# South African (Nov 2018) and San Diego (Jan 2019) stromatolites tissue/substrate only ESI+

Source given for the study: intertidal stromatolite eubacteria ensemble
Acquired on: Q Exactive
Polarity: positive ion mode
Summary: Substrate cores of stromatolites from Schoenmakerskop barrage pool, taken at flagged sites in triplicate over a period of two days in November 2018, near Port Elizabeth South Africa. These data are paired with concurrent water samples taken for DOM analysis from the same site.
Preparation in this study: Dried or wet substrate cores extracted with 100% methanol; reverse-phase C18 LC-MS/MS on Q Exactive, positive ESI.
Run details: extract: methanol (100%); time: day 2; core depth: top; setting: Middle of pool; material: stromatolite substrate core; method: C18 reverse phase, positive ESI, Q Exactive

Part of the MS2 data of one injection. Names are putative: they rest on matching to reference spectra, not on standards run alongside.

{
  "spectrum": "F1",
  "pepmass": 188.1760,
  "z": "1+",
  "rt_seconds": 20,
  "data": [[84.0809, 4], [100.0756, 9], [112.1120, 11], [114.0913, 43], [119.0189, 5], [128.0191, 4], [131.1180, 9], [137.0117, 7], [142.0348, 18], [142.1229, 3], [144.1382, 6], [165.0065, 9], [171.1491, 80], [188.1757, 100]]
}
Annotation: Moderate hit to N8-Acetylspermidine, CC(O)=NCCCCNCCCN; C9H21N3O as [M+H]+. The formula is firmer than the structure. Compound class: Organic acids and derivatives / Carboximidic acids and derivatives.
Fragment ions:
188.1757 precursor
171.1491 C9H19N2O+
131.1180 C6H15N2O+
114.0913 C6H12NO+
112.1120 C7H14N+
100.0756 C5H10NO+

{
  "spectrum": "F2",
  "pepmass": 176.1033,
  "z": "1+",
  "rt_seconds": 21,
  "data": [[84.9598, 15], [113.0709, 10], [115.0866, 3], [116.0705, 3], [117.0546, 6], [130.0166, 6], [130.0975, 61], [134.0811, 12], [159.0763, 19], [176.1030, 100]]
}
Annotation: C6H14N3O3+; most likely C6H13N3O3 as [M+H]+. No structure assigned.
Fragment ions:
176.1030 precursor
159.0763 C6H11N2O3+
134.0811 C5H12NO3+
130.0975 C5H12N3O+
117.0546 C5H9O3+
116.0705 C5H10NO2+
115.0866 C5H11N2O+
113.0709 C5H9N2O+
Chance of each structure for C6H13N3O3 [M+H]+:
5-Guanidino-2-hydroxypentanoic acid, N=C(N)NCCCC(O)C(=O)O (44%)
something else (56%)

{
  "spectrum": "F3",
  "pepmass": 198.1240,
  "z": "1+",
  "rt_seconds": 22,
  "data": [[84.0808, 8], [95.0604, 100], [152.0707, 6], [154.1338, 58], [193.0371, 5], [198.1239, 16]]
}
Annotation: The ion is C9H16N3O2+.
Fragment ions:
198.1239 precursor
154.1338 C8H16N3+
152.0707 C8H10NO2+
95.0604 C5H7N2+
84.0808 C5H10N+
Chance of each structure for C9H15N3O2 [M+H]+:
Hercynine, C[N+](C)(C)C(Cc1cnc[nH]1)C(=O)[O-] (36%)
CC(CC(=O)O)NCCc1c[nH]cn1 (3%)
something else (61%)

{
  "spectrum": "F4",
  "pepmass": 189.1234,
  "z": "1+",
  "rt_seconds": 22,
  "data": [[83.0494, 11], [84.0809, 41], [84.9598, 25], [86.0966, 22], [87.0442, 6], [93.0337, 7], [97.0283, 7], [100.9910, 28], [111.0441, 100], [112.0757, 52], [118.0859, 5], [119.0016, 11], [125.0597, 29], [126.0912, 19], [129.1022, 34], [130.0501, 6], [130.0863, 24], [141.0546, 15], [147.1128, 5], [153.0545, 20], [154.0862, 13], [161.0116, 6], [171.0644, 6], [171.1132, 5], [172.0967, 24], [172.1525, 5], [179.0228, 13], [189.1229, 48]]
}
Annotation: C8H17N2O3+; most likely C8H16N2O3 as [M+H]+. No structure assigned.
Fragment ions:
189.1229 precursor
172.0967 C8H14NO3+
171.1132 C8H15N2O2+
154.0862 C8H12NO2+
147.1128 C6H15N2O2+
130.0863 C6H12NO2+
130.0501 C5H8NO3+
129.1022 C6H13N2O+
126.0912 C7H12NO+
125.0597 C7H9O2+
118.0859 C5H12NO2+
112.0757 C6H10NO+
111.0441 C6H7O2+
97.0283 C5H5O2+
93.0337 C6H5O+
87.0442 C4H7O2+
86.0966 C5H12N+
84.0809 C5H10N+
83.0494 C5H7O+

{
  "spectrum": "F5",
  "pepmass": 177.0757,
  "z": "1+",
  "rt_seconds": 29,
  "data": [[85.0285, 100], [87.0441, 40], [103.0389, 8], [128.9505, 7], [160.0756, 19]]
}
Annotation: C7H13O5+; most likely C7H12O5 as [M+H]+. No structure assigned.
Fragment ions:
103.0389 C4H7O3+
87.0441 C4H7O2+
85.0285 C4H5O2+

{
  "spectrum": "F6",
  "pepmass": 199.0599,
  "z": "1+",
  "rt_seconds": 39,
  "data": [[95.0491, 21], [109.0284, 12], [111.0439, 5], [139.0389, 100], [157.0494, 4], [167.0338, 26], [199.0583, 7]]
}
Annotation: C9H11O5+; most likely C9H10O5 as [M+H]+. No structure assigned.
Fragment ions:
199.0583 precursor
167.0338 C8H7O4+
157.0494 C7H9O4+
139.0389 C7H7O3+
111.0439 C6H7O2+
109.0284 C6H5O2+
95.0491 C6H7O+

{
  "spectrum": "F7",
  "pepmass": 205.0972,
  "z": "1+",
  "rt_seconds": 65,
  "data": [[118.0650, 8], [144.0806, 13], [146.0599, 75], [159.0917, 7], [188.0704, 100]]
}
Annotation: Level 2: Tryptophan | C11H12N2O2 | [M+H]+ | NC(Cc1c[nH]c2ccccc12)C(=O)O Ambiguous: O=C(O)CNCc1c[nH]c2ccccc12 fits too. Belongs to Organoheterocyclic compounds > Indoles and derivatives.
Fragment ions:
188.0704 C11H10NO2+
159.0917 C10H11N2+
146.0599 C9H8NO+
144.0806 C10H10N+
118.0650 C8H8N+

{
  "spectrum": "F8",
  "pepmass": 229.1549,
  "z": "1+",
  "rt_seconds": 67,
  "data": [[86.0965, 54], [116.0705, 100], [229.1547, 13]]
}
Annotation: C11H21N2O3+; most likely C11H20N2O3 as [M+H]+. No structure assigned. Likely class: Carboxylic acids and derivatives.
Fragment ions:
229.1547 precursor
116.0705 C5H10NO2+
86.0965 C5H12N+
Chance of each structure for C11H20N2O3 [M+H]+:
H-Ile-Pro-OH, CCC(C)C(N)C(=O)N1CCCC1C(=O)O (15%)
Leucylproline, CC(C)CC(N)C(=O)N1CCCC1C(=O)O (14%)
something else (71%)

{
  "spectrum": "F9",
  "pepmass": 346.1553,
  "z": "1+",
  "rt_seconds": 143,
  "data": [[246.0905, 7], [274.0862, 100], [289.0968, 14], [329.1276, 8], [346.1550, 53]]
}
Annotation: C21H20N3O2+; most likely C21H19N3O2 as [M+H]+. No structure assigned.
Fragment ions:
346.1550 precursor
329.1276 C21H17N2O2+
289.0968 C18H13N2O2+
274.0862 C18H12NO2+
246.0905 C17H12NO+

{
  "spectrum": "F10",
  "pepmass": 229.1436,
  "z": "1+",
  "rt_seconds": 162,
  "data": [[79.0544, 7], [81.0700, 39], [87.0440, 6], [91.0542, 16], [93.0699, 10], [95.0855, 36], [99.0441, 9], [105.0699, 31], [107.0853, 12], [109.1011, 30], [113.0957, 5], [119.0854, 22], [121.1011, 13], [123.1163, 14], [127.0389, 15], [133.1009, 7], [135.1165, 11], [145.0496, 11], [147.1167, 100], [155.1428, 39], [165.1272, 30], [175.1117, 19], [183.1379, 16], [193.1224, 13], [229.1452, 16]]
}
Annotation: C12H21O4+; most likely C12H20O4 as [M+H]+. No structure assigned.
Fragment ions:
229.1452 precursor
193.1224 C12H17O2+
183.1379 C11H19O2+
175.1117 C12H15O+
165.1272 C11H17O+
155.1428 C10H19O+
147.1167 C11H15+
145.0496 C6H9O4+
135.1165 C10H15+
133.1009 C10H13+
127.0389 C6H7O3+
123.1163 C9H15+
121.1011 C9H13+
119.0854 C9H11+
113.0957 C7H13O+
109.1011 C8H13+
107.0853 C8H11+
105.0699 C8H9+
99.0441 C5H7O2+
95.0855 C7H11+
93.0699 C7H9+
91.0542 C7H7+
87.0440 C4H7O2+
81.0700 C6H9+
79.0544 C6H7+

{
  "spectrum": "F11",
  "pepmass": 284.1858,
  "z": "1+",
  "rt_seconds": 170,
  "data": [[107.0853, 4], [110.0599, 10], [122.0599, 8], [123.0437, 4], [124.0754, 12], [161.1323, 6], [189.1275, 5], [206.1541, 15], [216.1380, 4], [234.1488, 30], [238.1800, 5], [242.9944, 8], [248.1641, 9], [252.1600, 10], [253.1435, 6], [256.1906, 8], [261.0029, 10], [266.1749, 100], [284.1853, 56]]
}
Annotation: The ion is C15H26NO4+.
Fragment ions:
284.1853 precursor
266.1749 C15H24NO3+
256.1906 C14H26NO3+
253.1435 C14H21O4+
252.1600 C14H22NO3+
248.1641 C15H22NO2+
238.1800 C14H24NO2+
234.1488 C14H20NO2+
216.1380 C14H18NO+
206.1541 C13H20NO+
189.1275 C13H17O+
161.1323 C12H17+
124.0754 C7H10NO+
123.0437 C7H7O2+
122.0599 C7H8NO+
110.0599 C6H8NO+
107.0853 C8H11+

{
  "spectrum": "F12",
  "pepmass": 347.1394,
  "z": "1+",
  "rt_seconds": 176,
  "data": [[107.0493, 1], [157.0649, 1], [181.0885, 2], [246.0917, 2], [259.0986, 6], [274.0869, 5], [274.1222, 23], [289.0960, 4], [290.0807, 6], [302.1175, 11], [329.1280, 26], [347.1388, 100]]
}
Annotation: Level 4: C21H18N2O3 | [M+H]+.
Fragment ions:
347.1388 precursor
329.1280 C21H17N2O2+
302.1175 C20H16NO2+
290.0807 C18H12NO3+
289.0960 C18H13N2O2+
274.1222 C19H16NO+
274.0869 C18H12NO2+
259.0986 C18H13NO+•
246.0917 C17H12NO+
157.0649 C11H9O+
107.0493 C7H7O+

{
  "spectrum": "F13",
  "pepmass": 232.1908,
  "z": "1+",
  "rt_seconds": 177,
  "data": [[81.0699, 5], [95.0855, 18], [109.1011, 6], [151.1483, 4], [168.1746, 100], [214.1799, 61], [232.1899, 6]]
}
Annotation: C12H26NO3+; most likely C12H25NO3 as [M+H]+. No structure assigned. Likely class: Carboxylic acids and derivatives.
Fragment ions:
232.1899 precursor
214.1799 C12H24NO2+
168.1746 C11H22N+
151.1483 C11H19+
109.1011 C8H13+
95.0855 C7H11+
81.0699 C6H9+
Chance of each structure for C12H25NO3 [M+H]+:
2-amino-3-hydroxydodecanoic acid, CCCCCCCCCC(O)C(N)C(=O)O (30%)
2-amino-12-hydroxydodecanoic acid, NC(CCCCCCCCCCO)C(=O)O (9%)
2-amino-5-hydroxydodecanoic acid, CCCCCCCC(O)CCC(N)C(=O)O (6%)
CC(O)CCCCCCCCC(N)C(=O)O (in silico) (4%)
something else (51%)

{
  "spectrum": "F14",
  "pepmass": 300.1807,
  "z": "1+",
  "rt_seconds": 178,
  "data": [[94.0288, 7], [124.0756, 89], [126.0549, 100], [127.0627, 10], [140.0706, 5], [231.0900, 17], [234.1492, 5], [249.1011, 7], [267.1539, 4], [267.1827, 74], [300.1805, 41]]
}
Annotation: The ion is C15H26NO5+.
Fragment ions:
300.1805 precursor
234.1492 C14H20NO2+
140.0706 C7H10NO2+
126.0549 C6H8NO2+
124.0756 C7H10NO+
94.0288 C5H4NO+

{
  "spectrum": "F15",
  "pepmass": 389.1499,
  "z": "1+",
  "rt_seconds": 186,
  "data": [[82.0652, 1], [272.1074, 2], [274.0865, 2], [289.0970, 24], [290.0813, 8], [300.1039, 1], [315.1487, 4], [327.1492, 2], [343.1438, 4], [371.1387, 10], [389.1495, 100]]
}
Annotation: The ion is C23H21N2O4+.
Fragment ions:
389.1495 precursor
371.1387 C23H19N2O3+
343.1438 C22H19N2O2+
327.1492 C22H19N2O+
315.1487 C21H19N2O+
290.0813 C18H12NO3+
289.0970 C18H13N2O2+
274.0865 C18H12NO2+
272.1074 C19H14NO+
82.0652 C5H8N+

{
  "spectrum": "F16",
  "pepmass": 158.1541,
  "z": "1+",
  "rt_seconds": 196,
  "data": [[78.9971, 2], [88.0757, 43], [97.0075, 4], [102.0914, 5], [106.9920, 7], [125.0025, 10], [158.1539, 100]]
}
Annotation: C9H20NO+; most likely C9H19NO as [M+H]+. No structure assigned.
Fragment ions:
158.1539 precursor
102.0914 C5H12NO+
88.0757 C4H10NO+
Chance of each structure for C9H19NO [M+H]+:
Nonanamide, CCCCCCCCC(N)=O (30%)
something else (70%)

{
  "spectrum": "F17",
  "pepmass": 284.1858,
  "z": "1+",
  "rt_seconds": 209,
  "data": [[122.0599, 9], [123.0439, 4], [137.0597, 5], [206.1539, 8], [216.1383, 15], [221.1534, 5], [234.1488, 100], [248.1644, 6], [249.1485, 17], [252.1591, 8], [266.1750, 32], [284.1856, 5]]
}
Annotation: The ion is C15H26NO4+.
Fragment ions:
284.1856 precursor
266.1750 C15H24NO3+
252.1591 C14H22NO3+
249.1485 C15H21O3+
248.1644 C15H22NO2+
234.1488 C14H20NO2+
221.1534 C14H21O2+
216.1383 C14H18NO+
206.1539 C13H20NO+
137.0597 C8H9O2+
123.0439 C7H7O2+
122.0599 C7H8NO+

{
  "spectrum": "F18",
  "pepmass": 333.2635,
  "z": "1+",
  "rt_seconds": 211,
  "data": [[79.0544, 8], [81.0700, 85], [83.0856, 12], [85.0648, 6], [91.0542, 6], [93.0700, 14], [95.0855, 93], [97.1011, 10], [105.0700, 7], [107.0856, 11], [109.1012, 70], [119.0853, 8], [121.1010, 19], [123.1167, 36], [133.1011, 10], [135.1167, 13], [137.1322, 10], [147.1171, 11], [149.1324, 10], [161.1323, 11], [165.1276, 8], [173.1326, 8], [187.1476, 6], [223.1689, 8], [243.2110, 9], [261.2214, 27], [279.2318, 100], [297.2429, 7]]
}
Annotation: C18H37O5+; most likely C18H36O5 as [M+H]+. No structure assigned. Likely class: Fatty Acyls.
Fragment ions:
297.2429 C18H33O3+
279.2318 C18H31O2+
261.2214 C18H29O+
243.2110 C18H27+
173.1326 C13H17+
165.1276 C11H17O+
161.1323 C12H17+
149.1324 C11H17+
147.1171 C11H15+
137.1322 C10H17+
135.1167 C10H15+
133.1011 C10H13+
123.1167 C9H15+
121.1010 C9H13+
119.0853 C9H11+
109.1012 C8H13+
107.0856 C8H11+
105.0700 C8H9+
97.1011 C7H13+
95.0855 C7H11+
93.0700 C7H9+
91.0542 C7H7+
85.0648 C5H9O+
83.0856 C6H11+
81.0700 C6H9+
79.0544 C6H7+

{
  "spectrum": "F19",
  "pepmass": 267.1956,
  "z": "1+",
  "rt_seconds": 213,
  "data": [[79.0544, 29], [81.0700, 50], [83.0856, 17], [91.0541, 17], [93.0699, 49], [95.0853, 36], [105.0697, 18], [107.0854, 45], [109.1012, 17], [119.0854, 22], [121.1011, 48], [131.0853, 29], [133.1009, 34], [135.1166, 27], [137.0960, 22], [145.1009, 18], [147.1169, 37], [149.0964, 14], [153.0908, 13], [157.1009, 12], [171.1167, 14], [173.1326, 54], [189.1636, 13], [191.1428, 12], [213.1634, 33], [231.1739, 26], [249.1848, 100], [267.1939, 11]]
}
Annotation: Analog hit: FA 18:2;O3 | [M+H-H2O]+ | delta -44.0262 | -C2H4O. That gives C16H27O3+. The scaffold is a hypothesis.
Fragment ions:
267.1939 precursor
249.1848 C16H25O2+
231.1739 C16H23O+
213.1634 C16H21+
191.1428 C13H19O+
173.1326 C13H17+
171.1167 C13H15+
149.0964 C10H13O+
147.1169 C11H15+
145.1009 C11H13+
137.0960 C9H13O+
135.1166 C10H15+
133.1009 C10H13+
131.0853 C10H11+
121.1011 C9H13+
119.0854 C9H11+
109.1012 C8H13+
107.0854 C8H11+
105.0697 C8H9+
95.0853 C7H11+
93.0699 C7H9+
91.0541 C7H7+
83.0856 C6H11+
81.0700 C6H9+
79.0544 C6H7+

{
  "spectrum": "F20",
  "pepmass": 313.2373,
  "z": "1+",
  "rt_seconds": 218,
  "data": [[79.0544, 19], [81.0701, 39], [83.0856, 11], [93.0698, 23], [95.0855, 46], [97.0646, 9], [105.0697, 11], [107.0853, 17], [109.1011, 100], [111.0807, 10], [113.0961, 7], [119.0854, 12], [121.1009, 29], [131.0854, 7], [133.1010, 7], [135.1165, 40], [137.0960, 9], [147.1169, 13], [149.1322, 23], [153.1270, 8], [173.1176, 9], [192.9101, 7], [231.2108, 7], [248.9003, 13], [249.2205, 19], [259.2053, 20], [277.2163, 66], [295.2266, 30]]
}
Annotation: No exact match. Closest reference: 8-hydroxy-8-(3-octyloxiran-2-yl)octanoic acid, CCCCCCCCC1OC1C(O)CCCCCCC(=O)O ([M+H]+ 315.2530), shifted by -2.0157 (-H2). That gives C18H32O4 ([M+H]+). The formula is firmer than the structure.
Fragment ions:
277.2163 C18H29O2+
259.2053 C18H27O+
249.2205 C17H29O+
231.2108 C17H27+
153.1270 C10H17O+
149.1322 C11H17+
147.1169 C11H15+
137.0960 C9H13O+
135.1165 C10H15+
133.1010 C10H13+
131.0854 C10H11+
121.1009 C9H13+
119.0854 C9H11+
111.0807 C7H11O+
109.1011 C8H13+
107.0853 C8H11+
105.0697 C8H9+
97.0646 C6H9O+
95.0855 C7H11+
93.0698 C7H9+
83.0856 C6H11+
81.0701 C6H9+
79.0544 C6H7+

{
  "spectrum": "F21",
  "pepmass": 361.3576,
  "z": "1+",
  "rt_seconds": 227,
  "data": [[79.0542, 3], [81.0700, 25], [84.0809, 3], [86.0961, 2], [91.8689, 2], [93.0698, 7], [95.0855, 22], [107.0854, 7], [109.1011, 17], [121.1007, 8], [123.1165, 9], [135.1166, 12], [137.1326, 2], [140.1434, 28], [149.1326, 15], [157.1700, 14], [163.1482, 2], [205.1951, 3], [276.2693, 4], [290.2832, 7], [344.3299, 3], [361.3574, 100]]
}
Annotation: C24H45N2+; most likely C24H44N2 as [M+H]+. No structure assigned.
Fragment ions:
361.3574 precursor
344.3299 C24H42N+
290.2832 C20H36N+
276.2693 C19H34N+
205.1951 C15H25+
163.1482 C12H19+
157.1700 C9H21N2+
149.1326 C11H17+
140.1434 C9H18N+
137.1326 C10H17+
135.1166 C10H15+
123.1165 C9H15+
121.1007 C9H13+
109.1011 C8H13+
107.0854 C8H11+
95.0855 C7H11+
93.0698 C7H9+
86.0961 C5H12N+
84.0809 C5H10N+
81.0700 C6H9+
79.0542 C6H7+
Chance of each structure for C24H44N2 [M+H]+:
CC(C)=CCCC(C)=CCCC(C)=CCN(CC=C(C)C)CCCCN (in silico) (21%)
something else (79%)

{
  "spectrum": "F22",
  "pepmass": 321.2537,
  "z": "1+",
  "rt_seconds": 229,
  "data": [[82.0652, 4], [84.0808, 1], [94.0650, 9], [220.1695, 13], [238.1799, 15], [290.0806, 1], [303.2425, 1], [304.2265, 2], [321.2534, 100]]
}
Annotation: Tentative composition C19H33N2O2+.
Fragment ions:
321.2534 precursor
304.2265 C19H30NO2+
303.2425 C19H31N2O+
238.1799 C14H24NO2+
220.1695 C14H22NO+
94.0650 C6H8N+
84.0808 C5H10N+
82.0652 C5H8N+
